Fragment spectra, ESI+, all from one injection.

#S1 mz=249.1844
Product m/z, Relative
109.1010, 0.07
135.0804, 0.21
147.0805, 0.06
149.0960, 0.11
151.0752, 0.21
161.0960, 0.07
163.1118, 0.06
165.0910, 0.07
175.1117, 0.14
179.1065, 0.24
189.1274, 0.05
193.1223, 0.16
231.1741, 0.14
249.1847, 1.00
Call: C16H25O2+; most likely C16H24O2 as [M+H]+. No structure assigned. Estimated probability 0.97. It comes off at 14.1 min.
Peak formulas, by exact mass: 109.1010 = C8H13+; 135.0804 = C9H11O+; 147.0805 = C10H11O+; 149.0960 = C10H13O+; 151.0752 = C9H11O2+; 161.0960 = C11H13O+; 163.1118 = C11H15O+; 165.0910 = C10H13O2+; 175.1117 = C12H15O+; 179.1065 = C11H15O2+; 189.1274 = C13H17O+; 193.1223 = C12H17O2+; 231.1741 = C16H23O+; 249.1847 = C16H25O2+ (precursor)

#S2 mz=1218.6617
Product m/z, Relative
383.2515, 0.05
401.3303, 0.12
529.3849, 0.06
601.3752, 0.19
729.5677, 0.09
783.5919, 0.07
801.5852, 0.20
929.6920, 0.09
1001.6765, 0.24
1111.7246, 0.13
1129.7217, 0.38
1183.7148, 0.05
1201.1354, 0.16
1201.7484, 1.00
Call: No annotation. It comes off at 14.3 min.

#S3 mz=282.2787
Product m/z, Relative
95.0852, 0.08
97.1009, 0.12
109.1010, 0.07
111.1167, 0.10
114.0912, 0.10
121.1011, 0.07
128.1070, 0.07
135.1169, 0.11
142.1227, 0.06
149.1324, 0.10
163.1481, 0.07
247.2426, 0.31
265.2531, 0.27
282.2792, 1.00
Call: [M+H]+ of FA 18:1 amide, C18H35NO; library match, given at the level the spectrum supports. It comes off at 14.6 min.
Peak formulas, by exact mass: 95.0852 = C7H11+; 97.1009 = C7H13+; 109.1010 = C8H13+; 111.1167 = C8H15+; 114.0912 = C6H12NO+; 121.1011 = C9H13+; 128.1070 = C7H14NO+; 135.1169 = C10H15+; 142.1227 = C8H16NO+; 149.1324 = C11H17+; 247.2426 = C18H31+; 265.2531 = C18H33O+; 282.2792 = C18H36NO+ (precursor)

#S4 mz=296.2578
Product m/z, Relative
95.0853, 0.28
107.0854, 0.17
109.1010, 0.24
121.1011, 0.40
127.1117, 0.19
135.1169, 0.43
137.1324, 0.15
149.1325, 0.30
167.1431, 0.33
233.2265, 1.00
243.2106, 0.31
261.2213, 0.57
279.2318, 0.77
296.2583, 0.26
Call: The ion is C18H34NO2+. Estimated probability 1.00. It comes off at 14.8 min.
Peak formulas, by exact mass: 95.0853 = C7H11+; 107.0854 = C8H11+; 109.1010 = C8H13+; 121.1011 = C9H13+; 127.1117 = C8H15O+; 135.1169 = C10H15+; 137.1324 = C10H17+; 149.1325 = C11H17+; 167.1431 = C11H19O+; 233.2265 = C17H29+; 243.2106 = C18H27+; 261.2213 = C18H29O+; 279.2318 = C18H31O2+; 296.2583 = C18H34NO2+ (precursor)

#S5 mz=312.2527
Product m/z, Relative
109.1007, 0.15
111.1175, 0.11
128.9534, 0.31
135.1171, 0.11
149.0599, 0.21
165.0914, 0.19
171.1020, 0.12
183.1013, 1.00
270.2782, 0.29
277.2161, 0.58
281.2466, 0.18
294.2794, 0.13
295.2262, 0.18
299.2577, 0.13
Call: The ion is C18H34NO3+. Estimated probability 0.98. It comes off at 15.2 min.
Peak formulas, by exact mass: 109.1007 = C8H13+; 111.1175 = C8H15+; 135.1171 = C10H15+; 149.0599 = C9H9O2+; 165.0914 = C10H13O2+; 171.1020 = C9H15O3+; 183.1013 = C10H15O3+; 277.2161 = C18H29O2+; 295.2262 = C18H31O3+

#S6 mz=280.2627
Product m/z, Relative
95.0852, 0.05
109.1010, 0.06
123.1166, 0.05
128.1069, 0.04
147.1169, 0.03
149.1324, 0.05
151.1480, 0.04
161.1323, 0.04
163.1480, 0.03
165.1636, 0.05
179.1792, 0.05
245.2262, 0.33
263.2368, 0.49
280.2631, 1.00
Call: The ion is C18H34NO+. Class: Fatty Acyls. Estimated probability 1.00. It comes off at 15.3 min.
Peak formulas, by exact mass: 95.0852 = C7H11+; 109.1010 = C8H13+; 123.1166 = C9H15+; 128.1069 = C7H14NO+; 147.1169 = C11H15+; 149.1324 = C11H17+; 151.1480 = C11H19+; 163.1480 = C12H19+; 165.1636 = C12H21+; 179.1792 = C13H23+; 245.2262 = C18H29+; 263.2368 = C18H31O+; 280.2631 = C18H34NO+ (precursor)

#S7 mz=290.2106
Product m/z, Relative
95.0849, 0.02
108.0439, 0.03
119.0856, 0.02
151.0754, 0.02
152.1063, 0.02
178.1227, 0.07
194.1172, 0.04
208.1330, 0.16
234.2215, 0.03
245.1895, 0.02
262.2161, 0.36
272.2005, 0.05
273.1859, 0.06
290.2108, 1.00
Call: The ion is C18H28NO2+. Estimated probability 0.96. It comes off at 15.3 min.
Peak formulas, by exact mass: 95.0849 = C7H11+; 108.0439 = C6H6NO+; 119.0856 = C9H11+; 151.0754 = C9H11O2+; 152.1063 = C9H14NO+; 178.1227 = C11H16NO+; 194.1172 = C11H16NO2+; 208.1330 = C12H18NO2+; 234.2215 = C16H28N+; 245.1895 = C17H25O+; 262.2161 = C17H28NO+; 272.2005 = C18H26NO+; 273.1859 = C18H25O2+; 290.2108 = C18H28NO2+ (precursor)

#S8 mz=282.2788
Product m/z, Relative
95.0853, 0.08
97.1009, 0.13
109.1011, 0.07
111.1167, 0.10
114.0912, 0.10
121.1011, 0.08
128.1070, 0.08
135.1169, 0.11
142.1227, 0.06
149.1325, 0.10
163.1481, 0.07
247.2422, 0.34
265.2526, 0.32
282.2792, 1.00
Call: [M+H]+ of FA 18:1 amide, C18H35NO; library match, given at the level the spectrum supports. Compound class: fatty acid amide. It comes off at 15.6 min.
Peak formulas, by exact mass: 95.0853 = C7H11+; 97.1009 = C7H13+; 109.1011 = C8H13+; 111.1167 = C8H15+; 114.0912 = C6H12NO+; 121.1011 = C9H13+; 128.1070 = C7H14NO+; 135.1169 = C10H15+; 142.1227 = C8H16NO+; 149.1325 = C11H17+; 247.2422 = C18H31+; 265.2526 = C18H33O+; 282.2792 = C18H36NO+ (precursor)

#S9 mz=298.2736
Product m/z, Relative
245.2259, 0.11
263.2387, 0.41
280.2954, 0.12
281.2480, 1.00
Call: The ion is C18H36NO2+. Estimated probability 0.98. It comes off at 15.8 min.
Peak formulas, by exact mass: 245.2259 = C18H29+; 281.2480 = C18H33O2+

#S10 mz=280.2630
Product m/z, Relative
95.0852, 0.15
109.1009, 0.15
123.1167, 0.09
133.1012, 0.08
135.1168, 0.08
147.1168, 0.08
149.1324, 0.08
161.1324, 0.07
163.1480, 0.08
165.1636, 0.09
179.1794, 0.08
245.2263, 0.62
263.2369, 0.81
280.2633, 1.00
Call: The ion is C18H34NO+. Estimated probability 1.00. It comes off at 16.2 min.
Peak formulas, by exact mass: 95.0852 = C7H11+; 109.1009 = C8H13+; 123.1167 = C9H15+; 133.1012 = C10H13+; 135.1168 = C10H15+; 147.1168 = C11H15+; 149.1324 = C11H17+; 163.1480 = C12H19+; 165.1636 = C12H21+; 179.1794 = C13H23+; 245.2263 = C18H29+; 263.2369 = C18H31O+; 280.2633 = C18H34NO+ (precursor)

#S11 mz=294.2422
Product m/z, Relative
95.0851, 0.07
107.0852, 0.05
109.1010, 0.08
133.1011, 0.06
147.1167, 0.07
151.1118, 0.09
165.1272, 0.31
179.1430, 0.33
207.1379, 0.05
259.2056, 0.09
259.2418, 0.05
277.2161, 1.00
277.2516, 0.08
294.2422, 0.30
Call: The ion is C18H32NO2+. Estimated probability 1.00. It comes off at 16.3 min.
Peak formulas, by exact mass: 95.0851 = C7H11+; 107.0852 = C8H11+; 109.1010 = C8H13+; 133.1011 = C10H13+; 147.1167 = C11H15+; 151.1118 = C10H15O+; 165.1272 = C11H17O+; 179.1430 = C12H19O+; 207.1379 = C13H19O2+; 259.2056 = C18H27O+; 277.2161 = C18H29O2+; 294.2422 = C18H32NO2+ (precursor)

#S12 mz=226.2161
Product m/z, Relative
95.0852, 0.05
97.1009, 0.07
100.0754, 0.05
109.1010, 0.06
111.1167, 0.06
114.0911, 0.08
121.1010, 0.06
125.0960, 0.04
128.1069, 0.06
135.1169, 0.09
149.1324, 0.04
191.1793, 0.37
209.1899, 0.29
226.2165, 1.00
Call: The ion is C14H28NO+. Estimated probability 0.92. It comes off at 16.7 min.
Peak formulas, by exact mass: 95.0852 = C7H11+; 97.1009 = C7H13+; 100.0754 = C5H10NO+; 109.1010 = C8H13+; 111.1167 = C8H15+; 114.0911 = C6H12NO+; 121.1010 = C9H13+; 125.0960 = C8H13O+; 128.1069 = C7H14NO+; 149.1324 = C11H17+; 191.1793 = C14H23+; 209.1899 = C14H25O+; 226.2165 = C14H28NO+ (precursor)

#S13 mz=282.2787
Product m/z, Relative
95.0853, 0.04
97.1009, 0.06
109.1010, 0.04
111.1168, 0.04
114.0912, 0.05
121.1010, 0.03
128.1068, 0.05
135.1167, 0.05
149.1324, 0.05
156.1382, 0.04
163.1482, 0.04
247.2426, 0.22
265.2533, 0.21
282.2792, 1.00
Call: [M+H]+ of FA 18:1 amide, C18H35NO; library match, given at the level the spectrum supports. It comes off at 16.8 min.
Peak formulas, by exact mass: 95.0853 = C7H11+; 97.1009 = C7H13+; 109.1010 = C8H13+; 111.1168 = C8H15+; 114.0912 = C6H12NO+; 121.1010 = C9H13+; 128.1068 = C7H14NO+; 135.1167 = C10H15+; 149.1324 = C11H17+; 156.1382 = C9H18NO+; 247.2426 = C18H31+; 265.2533 = C18H33O+; 282.2792 = C18H36NO+ (precursor)

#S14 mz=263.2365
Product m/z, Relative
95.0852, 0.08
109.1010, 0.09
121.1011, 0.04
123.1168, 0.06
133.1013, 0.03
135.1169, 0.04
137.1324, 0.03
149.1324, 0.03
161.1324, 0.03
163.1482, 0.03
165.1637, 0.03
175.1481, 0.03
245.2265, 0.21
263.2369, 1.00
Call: The ion is C18H31O+. Class: Fatty Acyls. Estimated probability 1.00. It comes off at 16.8 min.
Peak formulas, by exact mass: 95.0852 = C7H11+; 109.1010 = C8H13+; 121.1011 = C9H13+; 123.1168 = C9H15+; 133.1013 = C10H13+; 135.1169 = C10H15+; 137.1324 = C10H17+; 149.1324 = C11H17+; 161.1324 = C12H17+; 163.1482 = C12H19+; 165.1637 = C12H21+; 175.1481 = C13H19+; 245.2265 = C18H29+; 263.2369 = C18H31O+ (precursor)

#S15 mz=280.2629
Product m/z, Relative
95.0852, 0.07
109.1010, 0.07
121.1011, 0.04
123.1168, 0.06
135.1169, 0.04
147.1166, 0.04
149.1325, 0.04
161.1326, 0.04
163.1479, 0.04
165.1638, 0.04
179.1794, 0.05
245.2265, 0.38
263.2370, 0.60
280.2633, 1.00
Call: The ion is C18H34NO+. Estimated probability 1.00. It comes off at 17.3 min.
Peak formulas, by exact mass: 95.0852 = C7H11+; 109.1010 = C8H13+; 121.1011 = C9H13+; 123.1168 = C9H15+; 135.1169 = C10H15+; 147.1166 = C11H15+; 149.1325 = C11H17+; 163.1479 = C12H19+; 165.1638 = C12H21+; 179.1794 = C13H23+; 245.2265 = C18H29+; 263.2370 = C18H31O+; 280.2633 = C18H34NO+ (precursor)

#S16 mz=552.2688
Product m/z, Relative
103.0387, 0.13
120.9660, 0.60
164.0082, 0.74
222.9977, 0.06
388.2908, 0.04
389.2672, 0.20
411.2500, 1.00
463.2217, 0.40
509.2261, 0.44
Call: C26H44NNaO8P+; most likely C26H44NO8P as [M+Na]+. No structure assigned. Class: Glycerophospholipids. Estimated probability 0.98. It comes off at 17.4 min.
Structure candidates for C26H44NO8P [M+Na]+, most likely first: CCCCCC=CCC=CCC=CCC=CCCCC(=O)OC(COC=O)COP(=O)(O)OCCN (in silico) (0.14); CCCCCC=CCC=CCC=CCC=CCCCC(=O)OCC(COP(=O)(O)OCCN)OC=O (in silico) (0.06); other (0.80)
Peak formulas, by exact mass: 103.0387 = C4H7O3+; 164.0082 = C2H8NNaO4P+; 222.9977 = C4H9NaO7P+; 411.2500 = C24H36NaO4+; 463.2217 = C23H37NaO6P+; 509.2261 = C24H39NaO8P+

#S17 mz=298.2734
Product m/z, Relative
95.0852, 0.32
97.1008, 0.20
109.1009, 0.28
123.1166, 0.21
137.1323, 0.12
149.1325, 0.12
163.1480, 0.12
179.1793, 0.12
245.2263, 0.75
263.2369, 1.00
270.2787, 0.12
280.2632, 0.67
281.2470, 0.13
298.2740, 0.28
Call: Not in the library, but it fragments like FA 18:2 offset by +17.0265 = +H3N. Ion formula C18H36NO2+. The scaffold is a hypothesis. It comes off at 17.4 min.
Peak formulas, by exact mass: 95.0852 = C7H11+; 97.1008 = C7H13+; 109.1009 = C8H13+; 123.1166 = C9H15+; 137.1323 = C10H17+; 149.1325 = C11H17+; 163.1480 = C12H19+; 179.1793 = C13H23+; 245.2263 = C18H29+; 263.2369 = C18H31O+; 280.2632 = C18H34NO+; 281.2470 = C18H33O2+; 298.2740 = C18H36NO2+ (precursor)

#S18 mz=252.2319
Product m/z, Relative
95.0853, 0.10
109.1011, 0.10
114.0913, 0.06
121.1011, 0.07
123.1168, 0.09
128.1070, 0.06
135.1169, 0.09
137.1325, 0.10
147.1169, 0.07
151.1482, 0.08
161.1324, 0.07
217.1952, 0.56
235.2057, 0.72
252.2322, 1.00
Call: The ion is C16H30NO+. Class: Fatty Acyls. Estimated probability 0.98. It comes off at 17.5 min.
Peak formulas, by exact mass: 95.0853 = C7H11+; 109.1011 = C8H13+; 114.0913 = C6H12NO+; 121.1011 = C9H13+; 123.1168 = C9H15+; 128.1070 = C7H14NO+; 135.1169 = C10H15+; 137.1325 = C10H17+; 151.1482 = C11H19+; 217.1952 = C16H25+; 235.2057 = C16H27O+; 252.2322 = C16H30NO+ (precursor)

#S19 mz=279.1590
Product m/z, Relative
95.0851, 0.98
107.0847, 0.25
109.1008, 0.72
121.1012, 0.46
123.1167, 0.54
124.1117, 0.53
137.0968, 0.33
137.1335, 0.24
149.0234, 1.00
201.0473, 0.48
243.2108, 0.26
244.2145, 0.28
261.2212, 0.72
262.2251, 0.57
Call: C16H23O4+; most likely C16H22O4 as [M+H]+. No structure assigned. Class: Benzene and substituted derivatives. Estimated probability 0.93. It comes off at 17.6 min.
Structure candidates for C16H22O4 [M+H]+, most likely first: Dibutyl phthalate, CCCCOC(=O)c1ccccc1C(=O)OCCCC (0.30); Diisobutyl phthalate, CC(C)COC(=O)c1ccccc1C(=O)OCC(C)C (0.11); MEHP, CCCCC(CC)COC(=O)c1ccccc1C(=O)O (0.05); other (0.54)
Peak formulas, by exact mass: 95.0851 = C7H11+; 107.0847 = C8H11+; 109.1008 = C8H13+; 121.1012 = C9H13+; 123.1167 = C9H15+; 137.0968 = C9H13O+; 149.0234 = C8H5O3+

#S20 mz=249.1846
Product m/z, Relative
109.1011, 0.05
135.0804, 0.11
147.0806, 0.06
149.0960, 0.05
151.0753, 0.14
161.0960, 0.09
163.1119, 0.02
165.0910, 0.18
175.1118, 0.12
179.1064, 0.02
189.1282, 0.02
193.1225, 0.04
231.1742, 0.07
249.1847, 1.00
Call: C16H25O2+; most likely C16H24O2 as [M+H]+. No structure assigned. Class: Organooxygen compounds. Estimated probability 0.96. It comes off at 17.6 min.
Peak formulas, by exact mass: 109.1011 = C8H13+; 135.0804 = C9H11O+; 147.0806 = C10H11O+; 149.0960 = C10H13O+; 151.0753 = C9H11O2+; 161.0960 = C11H13O+; 163.1119 = C11H15O+; 165.0910 = C10H13O2+; 175.1118 = C12H15O+; 179.1064 = C11H15O2+; 189.1282 = C13H17O+; 193.1225 = C12H17O2+; 231.1742 = C16H23O+; 249.1847 = C16H25O2+ (precursor)

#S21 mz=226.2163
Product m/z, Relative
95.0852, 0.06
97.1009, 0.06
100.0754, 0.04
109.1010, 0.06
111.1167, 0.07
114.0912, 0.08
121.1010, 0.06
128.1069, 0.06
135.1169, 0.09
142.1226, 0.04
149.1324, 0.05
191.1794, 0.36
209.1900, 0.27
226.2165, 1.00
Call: The ion is C14H28NO+. Class: Fatty Acyls. Estimated probability 0.92. It comes off at 17.7 min.
Peak formulas, by exact mass: 95.0852 = C7H11+; 97.1009 = C7H13+; 100.0754 = C5H10NO+; 109.1010 = C8H13+; 111.1167 = C8H15+; 114.0912 = C6H12NO+; 121.1010 = C9H13+; 128.1069 = C7H14NO+; 142.1226 = C8H16NO+; 149.1324 = C11H17+; 191.1794 = C14H23+; 209.1900 = C14H25O+; 226.2165 = C14H28NO+ (precursor)

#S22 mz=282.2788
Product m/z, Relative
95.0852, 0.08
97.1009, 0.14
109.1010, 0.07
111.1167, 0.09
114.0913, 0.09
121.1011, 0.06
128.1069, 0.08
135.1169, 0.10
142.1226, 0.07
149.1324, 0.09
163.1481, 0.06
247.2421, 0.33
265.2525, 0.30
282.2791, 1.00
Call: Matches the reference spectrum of FA 18:1 amide: C18H35NO, ion [M+H]+. Compound class: fatty acid amide. It comes off at 17.7 min.
Peak formulas, by exact mass: 95.0852 = C7H11+; 97.1009 = C7H13+; 109.1010 = C8H13+; 111.1167 = C8H15+; 114.0913 = C6H12NO+; 121.1011 = C9H13+; 128.1069 = C7H14NO+; 135.1169 = C10H15+; 142.1226 = C8H16NO+; 149.1324 = C11H17+; 247.2421 = C18H31+; 265.2525 = C18H33O+; 282.2791 = C18H36NO+ (precursor)

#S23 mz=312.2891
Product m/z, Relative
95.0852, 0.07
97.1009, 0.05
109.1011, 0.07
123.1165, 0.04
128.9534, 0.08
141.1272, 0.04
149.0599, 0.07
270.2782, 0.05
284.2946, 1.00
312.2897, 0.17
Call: C19H38NO2+; most likely C19H37NO2 as [M+H]+. No structure assigned. Estimated probability 0.70. It comes off at 17.8 min.
Structure candidates for C19H37NO2 [M+H]+, most likely first: N-formyloctadecanamide, CCCCCCCCCCCCCCCCCC(=O)NC=O (0.22); other (0.78)
Peak formulas, by exact mass: 95.0852 = C7H11+; 97.1009 = C7H13+; 109.1011 = C8H13+; 123.1165 = C9H15+; 141.1272 = C9H17O+; 270.2782 = C17H36NO+; 284.2946 = C18H38NO+; 312.2897 = C19H38NO2+ (precursor)

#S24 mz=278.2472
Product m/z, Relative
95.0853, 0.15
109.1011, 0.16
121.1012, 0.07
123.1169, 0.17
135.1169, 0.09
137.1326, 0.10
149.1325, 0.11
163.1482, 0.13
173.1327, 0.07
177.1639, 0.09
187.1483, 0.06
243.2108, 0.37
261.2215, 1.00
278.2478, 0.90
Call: The ion is C18H32NO+. Estimated probability 0.98. It comes off at 19.0 min.
Peak formulas, by exact mass: 95.0853 = C7H11+; 109.1011 = C8H13+; 121.1012 = C9H13+; 123.1169 = C9H15+; 135.1169 = C10H15+; 137.1326 = C10H17+; 149.1325 = C11H17+; 163.1482 = C12H19+; 177.1639 = C13H21+; 243.2108 = C18H27+; 261.2215 = C18H29O+; 278.2478 = C18H32NO+ (precursor)

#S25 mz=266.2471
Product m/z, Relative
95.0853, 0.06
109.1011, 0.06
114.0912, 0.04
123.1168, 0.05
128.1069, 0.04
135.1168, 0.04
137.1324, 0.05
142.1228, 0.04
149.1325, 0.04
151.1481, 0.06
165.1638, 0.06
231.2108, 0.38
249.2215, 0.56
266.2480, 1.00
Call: The ion is C17H32NO+. Estimated probability 0.96. It comes off at 19.1 min.
Peak formulas, by exact mass: 95.0853 = C7H11+; 109.1011 = C8H13+; 114.0912 = C6H12NO+; 123.1168 = C9H15+; 128.1069 = C7H14NO+; 135.1168 = C10H15+; 137.1324 = C10H17+; 142.1228 = C8H16NO+; 149.1325 = C11H17+; 151.1481 = C11H19+; 165.1638 = C12H21+; 231.2108 = C17H27+; 249.2215 = C17H29O+; 266.2480 = C17H32NO+ (precursor)

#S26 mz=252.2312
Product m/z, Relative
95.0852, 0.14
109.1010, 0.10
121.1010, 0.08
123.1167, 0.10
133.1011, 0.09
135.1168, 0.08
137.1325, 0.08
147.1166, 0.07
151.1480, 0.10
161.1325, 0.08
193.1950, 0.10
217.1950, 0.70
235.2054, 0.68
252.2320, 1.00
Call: The ion is C16H30NO+. Class: Fatty Acyls. Estimated probability 0.98. It comes off at 19.1 min.
Peak formulas, by exact mass: 95.0852 = C7H11+; 109.1010 = C8H13+; 121.1010 = C9H13+; 123.1167 = C9H15+; 133.1011 = C10H13+; 135.1168 = C10H15+; 137.1325 = C10H17+; 151.1480 = C11H19+; 193.1950 = C14H25+; 217.1950 = C16H25+; 235.2054 = C16H27O+; 252.2320 = C16H30NO+ (precursor)

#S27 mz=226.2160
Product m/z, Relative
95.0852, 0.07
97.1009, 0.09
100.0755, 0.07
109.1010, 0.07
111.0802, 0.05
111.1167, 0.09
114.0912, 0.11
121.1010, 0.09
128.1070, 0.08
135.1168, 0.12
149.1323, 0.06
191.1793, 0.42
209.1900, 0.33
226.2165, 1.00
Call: The ion is C14H28NO+. Class: Fatty Acyls. Estimated probability 0.92. It comes off at 20.1 min.
Peak formulas, by exact mass: 95.0852 = C7H11+; 97.1009 = C7H13+; 100.0755 = C5H10NO+; 109.1010 = C8H13+; 111.0802 = C7H11O+; 111.1167 = C8H15+; 114.0912 = C6H12NO+; 121.1010 = C9H13+; 128.1070 = C7H14NO+; 149.1323 = C11H17+; 191.1793 = C14H23+; 209.1900 = C14H25O+; 226.2165 = C14H28NO+ (precursor)

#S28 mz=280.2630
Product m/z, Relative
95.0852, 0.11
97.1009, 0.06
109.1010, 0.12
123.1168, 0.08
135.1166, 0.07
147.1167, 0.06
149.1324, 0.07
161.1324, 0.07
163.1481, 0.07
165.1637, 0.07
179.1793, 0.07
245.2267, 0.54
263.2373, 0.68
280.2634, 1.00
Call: The ion is C18H34NO+. Class: Fatty Acyls. Estimated probability 1.00. It comes off at 20.1 min.
Peak formulas, by exact mass: 95.0852 = C7H11+; 97.1009 = C7H13+; 109.1010 = C8H13+; 123.1168 = C9H15+; 135.1166 = C10H15+; 147.1167 = C11H15+; 149.1324 = C11H17+; 163.1481 = C12H19+; 165.1637 = C12H21+; 179.1793 = C13H23+; 245.2267 = C18H29+; 263.2373 = C18H31O+; 280.2634 = C18H34NO+ (precursor)

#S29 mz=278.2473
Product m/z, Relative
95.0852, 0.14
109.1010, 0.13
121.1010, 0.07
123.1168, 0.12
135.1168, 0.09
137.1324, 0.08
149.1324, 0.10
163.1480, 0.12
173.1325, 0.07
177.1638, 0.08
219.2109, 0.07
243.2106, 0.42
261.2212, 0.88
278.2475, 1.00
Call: The ion is C18H32NO+. Estimated probability 0.99. It comes off at 21.2 min.
Peak formulas, by exact mass: 95.0852 = C7H11+; 109.1010 = C8H13+; 121.1010 = C9H13+; 123.1168 = C9H15+; 135.1168 = C10H15+; 137.1324 = C10H17+; 149.1324 = C11H17+; 163.1480 = C12H19+; 177.1638 = C13H21+; 219.2109 = C16H27+; 243.2106 = C18H27+; 261.2212 = C18H29O+; 278.2475 = C18H32NO+ (precursor)

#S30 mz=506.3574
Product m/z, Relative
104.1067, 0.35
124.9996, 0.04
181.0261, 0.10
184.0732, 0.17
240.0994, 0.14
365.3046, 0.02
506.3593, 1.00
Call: [M+H]+ of LPC O-18:2, C26H52NO6P. Estimated probability 0.93. It comes off at 21.8 min.
Peak formulas, by exact mass: 104.1067 = C5H14NO+; 124.9996 = C2H6O4P+; 181.0261 = C5H10O5P+; 184.0732 = C5H15NO4P+; 240.0994 = C8H19NO5P+; 365.3046 = C23H41O3+; 506.3593 = C26H53NO6P+ (precursor)

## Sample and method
Source: Homo sapiens
MS platform: LTQ Orbitrap Velos
Sample metadata: time: 24 hours; method: lipidomics, positive mode; treatment: mock infection; material: Calu-3 2B4 cells
Study: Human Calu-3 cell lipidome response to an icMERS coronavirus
